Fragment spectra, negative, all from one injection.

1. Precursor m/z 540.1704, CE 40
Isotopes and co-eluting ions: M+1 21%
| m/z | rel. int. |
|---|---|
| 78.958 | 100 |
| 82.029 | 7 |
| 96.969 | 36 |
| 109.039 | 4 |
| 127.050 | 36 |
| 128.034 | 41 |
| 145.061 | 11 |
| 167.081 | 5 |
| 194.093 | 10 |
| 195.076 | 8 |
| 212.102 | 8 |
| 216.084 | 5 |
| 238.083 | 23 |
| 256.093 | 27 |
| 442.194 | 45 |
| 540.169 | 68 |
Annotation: Likely formula C18H32N5O12P ([M-H]-, ion C18H31N5O12P-). Class: Polypeptides. (p = 0.96). Retention time: 86 s.
Peak formulas, by exact mass: 540.169: C18H31N5O12P- precursor | 442.194: C18H28N5O8- (loss of H3PO4) | 212.102: C9H14N3O3- | 167.081: C8H11N2O2- | 145.061: C5H9N2O3- | 128.034: C5H6NO3- | 127.050: C5H7N2O2- | 109.039: C5H5N2O- | 96.969: H2O4P- | 82.029: C4H4NO- | 78.958: O3P-

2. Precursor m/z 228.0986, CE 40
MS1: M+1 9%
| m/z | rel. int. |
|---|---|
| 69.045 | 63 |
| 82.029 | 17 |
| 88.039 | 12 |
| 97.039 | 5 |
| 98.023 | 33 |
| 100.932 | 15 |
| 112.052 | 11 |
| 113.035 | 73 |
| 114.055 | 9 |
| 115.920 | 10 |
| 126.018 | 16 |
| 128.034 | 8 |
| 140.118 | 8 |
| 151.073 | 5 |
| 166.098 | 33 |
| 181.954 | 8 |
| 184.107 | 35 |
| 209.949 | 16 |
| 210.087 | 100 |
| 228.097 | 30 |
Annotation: Likely formula C9H15N3O4 ([M-H]-, ion C9H14N3O4-). Class: Carboxylic acids and derivatives. (p = 0.94). Retention time: 86 s.
Peak formulas, by exact mass: 228.097: C9H14N3O4- precursor | 210.087: C9H12N3O3- (loss of H2O) | 184.107: C8H14N3O2- (loss of CO2) | 166.098: C8H12N3O- (loss of CH2O3) | 140.118: C7H14N3- (loss of C2O4) | 128.034: C5H6NO3- | 126.018: C5H4NO3- | 114.055: C5H8NO2- | 113.035: C4H5N2O2- | 98.023: C4H4NO2- | 97.039: C4H5N2O- | 88.039: C3H6NO2- | 82.029: C4H4NO- | 69.045: C3H5N2-

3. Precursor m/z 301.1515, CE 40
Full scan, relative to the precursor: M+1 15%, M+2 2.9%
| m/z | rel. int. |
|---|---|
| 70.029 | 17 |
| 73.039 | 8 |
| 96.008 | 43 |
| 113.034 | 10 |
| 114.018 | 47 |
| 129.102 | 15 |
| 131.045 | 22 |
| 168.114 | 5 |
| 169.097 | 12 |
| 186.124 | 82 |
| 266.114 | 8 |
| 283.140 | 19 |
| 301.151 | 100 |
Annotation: Composition C12H21N4O5-; not identified further. (p = 1.00). Retention time: 87 s.
Peak formulas, by exact mass: 301.151: C12H21N4O5- precursor | 283.140: C12H19N4O4- (loss of H2O) | 266.114: C12H16N3O4- (loss of H2O + NH3) | 186.124: C8H16N3O2- | 169.097: C8H13N2O2- | 168.114: C8H14N3O- | 131.045: C4H7N2O3- | 129.102: C6H13N2O- | 114.018: C4H4NO3- | 113.034: C4H5N2O2- | 96.008: C4H2NO2- | 73.039: C2H5N2O- | 70.029: C3H4NO-

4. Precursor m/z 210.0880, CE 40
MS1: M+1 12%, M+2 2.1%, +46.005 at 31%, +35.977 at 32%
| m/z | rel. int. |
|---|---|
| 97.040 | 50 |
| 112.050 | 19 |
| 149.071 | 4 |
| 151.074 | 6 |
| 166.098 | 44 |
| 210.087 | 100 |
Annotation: Composition C9H12N3O3-; not identified further. (p = 1.00). Retention time: 87 s.
Peak formulas, by exact mass: 210.087: C9H12N3O3- precursor | 166.098: C8H12N3O- (loss of CO2) | 149.071: C8H9N2O- (loss of CH3NO2) | 112.050: C4H6N3O- (loss of C5H6O2) | 97.040: C4H5N2O-

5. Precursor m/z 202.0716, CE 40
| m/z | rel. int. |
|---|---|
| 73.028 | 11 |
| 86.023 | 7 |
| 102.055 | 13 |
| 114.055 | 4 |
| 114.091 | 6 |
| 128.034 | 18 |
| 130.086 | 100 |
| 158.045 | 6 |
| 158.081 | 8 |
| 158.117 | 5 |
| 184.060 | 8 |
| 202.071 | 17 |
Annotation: Composition C8H12NO5-; not identified further. Class: Carboxylic acids and derivatives. (p = 1.00). Retention time: 87 s.
Peak formulas, by exact mass: 202.071: C8H12NO5- precursor | 184.060: C8H10NO4- (loss of H2O) | 158.081: C7H12NO3- (loss of CO2) | 158.045: C6H8NO4- (loss of C2H4O) | 130.086: C6H12NO2- (loss of C2O3) | 128.034: C5H6NO3- (loss of C3H6O2) | 114.091: C6H12NO- (loss of C2O4) | 114.055: C5H8NO2- (loss of C3H4O3) | 102.055: C4H8NO2- | 86.023: C3H4NO2- | 73.028: C3H5O2-

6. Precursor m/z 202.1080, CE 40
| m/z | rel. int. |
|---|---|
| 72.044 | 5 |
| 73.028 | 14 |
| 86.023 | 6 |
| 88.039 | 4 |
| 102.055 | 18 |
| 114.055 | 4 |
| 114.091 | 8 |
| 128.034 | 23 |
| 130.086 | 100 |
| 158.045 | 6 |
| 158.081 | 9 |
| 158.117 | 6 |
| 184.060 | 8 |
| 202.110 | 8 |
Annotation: Composition C9H16NO4-; not identified further. Class: Carboxylic acids and derivatives. (p = 1.00). Retention time: 87 s.
Peak formulas, by exact mass: 158.117: C8H16NO2- (loss of CO2) | 158.081: C7H12NO3- (loss of C2H4O) | 158.045: C6H8NO4- (loss of C3H8) | 130.086: C6H12NO2- (loss of C3H4O2) | 128.034: C5H6NO3- (loss of C4H10O) | 114.091: C6H12NO- (loss of C3H4O3) | 114.055: C5H8NO2- (loss of C4H8O2) | 102.055: C4H8NO2- | 88.039: C3H6NO2- | 86.023: C3H4NO2- | 73.028: C3H5O2- | 72.044: C3H6NO-

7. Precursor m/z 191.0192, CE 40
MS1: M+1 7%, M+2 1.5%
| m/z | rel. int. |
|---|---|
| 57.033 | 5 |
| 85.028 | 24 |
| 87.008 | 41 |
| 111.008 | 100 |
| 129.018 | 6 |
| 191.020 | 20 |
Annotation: [M-H]- of Citric acid (C6H8O7); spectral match. O=C(O)CC(O)(CC(=O)O)C(=O)O. (Carboxylic acids and derivatives). Retention time: 88 s.
Peak formulas, by exact mass: 191.020: C6H7O7- precursor | 129.018: C5H5O4- (loss of CH2O3) | 111.008: C5H3O3- (loss of CH4O4) | 87.008: C3H3O3- | 85.028: C4H5O2- | 57.033: C3H5O-

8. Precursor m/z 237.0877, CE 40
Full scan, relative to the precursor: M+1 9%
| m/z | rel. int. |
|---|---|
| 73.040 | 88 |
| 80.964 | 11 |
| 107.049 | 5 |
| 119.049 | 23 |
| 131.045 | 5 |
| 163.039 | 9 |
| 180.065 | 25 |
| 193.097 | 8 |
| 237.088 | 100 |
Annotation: Putatively Gly-Tyr (C11H14N2O4, [M-H]-): NCC(O)=NC(Cc1ccc(O)cc1)C(=O)O. Compound class: Organic acids and derivatives / Carboxylic acids and derivatives. Retention time: 88 s.
Peak formulas, by exact mass: 237.088: C11H13N2O4- precursor | 193.097: C10H13N2O2- (loss of CO2) | 180.065: C9H10NO3- (loss of C2H3NO) | 163.039: C9H7O3- from *C(Cc1ccc(O)cc1)C(=O)O | 131.045: C4H7N2O3- from *C(N=C(O)CN)C(=O)O | 119.049: C8H7O- | 107.049: C7H7O- from *Cc1ccc(O)cc1 | 73.040: C2H5N2O-

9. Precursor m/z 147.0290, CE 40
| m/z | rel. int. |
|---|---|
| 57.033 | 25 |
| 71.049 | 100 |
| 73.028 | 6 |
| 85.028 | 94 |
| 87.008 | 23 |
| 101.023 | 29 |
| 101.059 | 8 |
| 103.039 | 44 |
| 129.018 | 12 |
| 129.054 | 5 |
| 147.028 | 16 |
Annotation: Composition C5H7O5-; not identified further. (p = 1.00). Retention time: 89 s.
Peak formulas, by exact mass: 147.028: C5H7O5- precursor | 129.018: C5H5O4- (loss of H2O) | 103.039: C4H7O3- (loss of CO2) | 101.023: C4H5O3- (loss of CH2O2) | 87.008: C3H3O3- (loss of C2H4O2) | 85.028: C4H5O2- (loss of CH2O3) | 73.028: C3H5O2- (loss of C2H2O3) | 57.033: C3H5O- (loss of C2H2O4)

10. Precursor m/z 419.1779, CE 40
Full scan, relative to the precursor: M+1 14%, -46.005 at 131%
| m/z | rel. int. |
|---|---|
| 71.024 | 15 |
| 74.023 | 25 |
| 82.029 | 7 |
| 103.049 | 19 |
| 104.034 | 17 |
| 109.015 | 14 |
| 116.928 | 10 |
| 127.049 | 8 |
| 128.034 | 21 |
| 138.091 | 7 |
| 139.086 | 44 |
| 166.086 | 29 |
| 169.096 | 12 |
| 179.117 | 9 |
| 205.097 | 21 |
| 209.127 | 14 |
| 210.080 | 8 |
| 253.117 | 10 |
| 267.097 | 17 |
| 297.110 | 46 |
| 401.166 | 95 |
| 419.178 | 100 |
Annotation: Composition C16H27N4O9-; not identified further. This ion alone may not settle the call. (p = 0.90). Retention time: 90 s.
Peak formulas, by exact mass: 419.178: C16H27N4O9- precursor | 401.166: C16H25N4O8- (loss of H2O) | 267.097: C12H15N2O5- | 253.117: C12H17N2O4- | 209.127: C11H17N2O2- | 205.097: C11H13N2O2- | 179.117: C10H15N2O- | 169.096: C8H13N2O2- | 166.086: C9H12NO2- | 139.086: C7H11N2O- | 138.091: C8H12NO- | 128.034: C5H6NO3- | 127.049: C5H7N2O2- | 104.034: C3H6NO3- | 103.049: C3H7N2O2- | 82.029: C4H4NO- | 74.023: C2H4NO2- | 71.024: C2H3N2O-

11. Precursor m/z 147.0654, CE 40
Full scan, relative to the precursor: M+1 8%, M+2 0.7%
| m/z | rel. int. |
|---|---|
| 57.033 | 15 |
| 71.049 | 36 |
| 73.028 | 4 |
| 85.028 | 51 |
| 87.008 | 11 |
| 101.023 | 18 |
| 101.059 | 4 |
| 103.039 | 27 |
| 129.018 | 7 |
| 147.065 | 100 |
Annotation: Composition C6H11O4-; not identified further. (p = 1.00). Retention time: 91 s.
Peak formulas, by exact mass: 147.065: C6H11O4- precursor | 103.039: C4H7O3- (loss of C2H4O) | 101.059: C5H9O2- (loss of CH2O2) | 101.023: C4H5O3- (loss of C2H6O) | 87.008: C3H3O3- (loss of C3H8O) | 85.028: C4H5O2- (loss of C2H6O2) | 73.028: C3H5O2- (loss of C3H6O2) | 71.049: C4H7O- (loss of C2H4O3) | 57.033: C3H5O- (loss of C3H6O3)

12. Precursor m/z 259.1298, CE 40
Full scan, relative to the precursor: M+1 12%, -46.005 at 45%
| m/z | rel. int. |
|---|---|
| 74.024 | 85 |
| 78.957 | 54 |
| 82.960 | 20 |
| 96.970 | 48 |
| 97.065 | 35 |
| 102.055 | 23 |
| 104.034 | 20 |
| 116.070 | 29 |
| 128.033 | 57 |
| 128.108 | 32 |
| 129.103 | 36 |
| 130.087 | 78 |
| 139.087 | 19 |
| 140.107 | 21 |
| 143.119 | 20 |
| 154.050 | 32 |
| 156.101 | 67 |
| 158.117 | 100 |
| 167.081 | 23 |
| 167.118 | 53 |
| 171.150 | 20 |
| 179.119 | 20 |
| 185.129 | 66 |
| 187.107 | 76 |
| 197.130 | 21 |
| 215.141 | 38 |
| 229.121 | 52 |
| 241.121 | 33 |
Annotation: No confident match or formula. Retention time: 93 s.
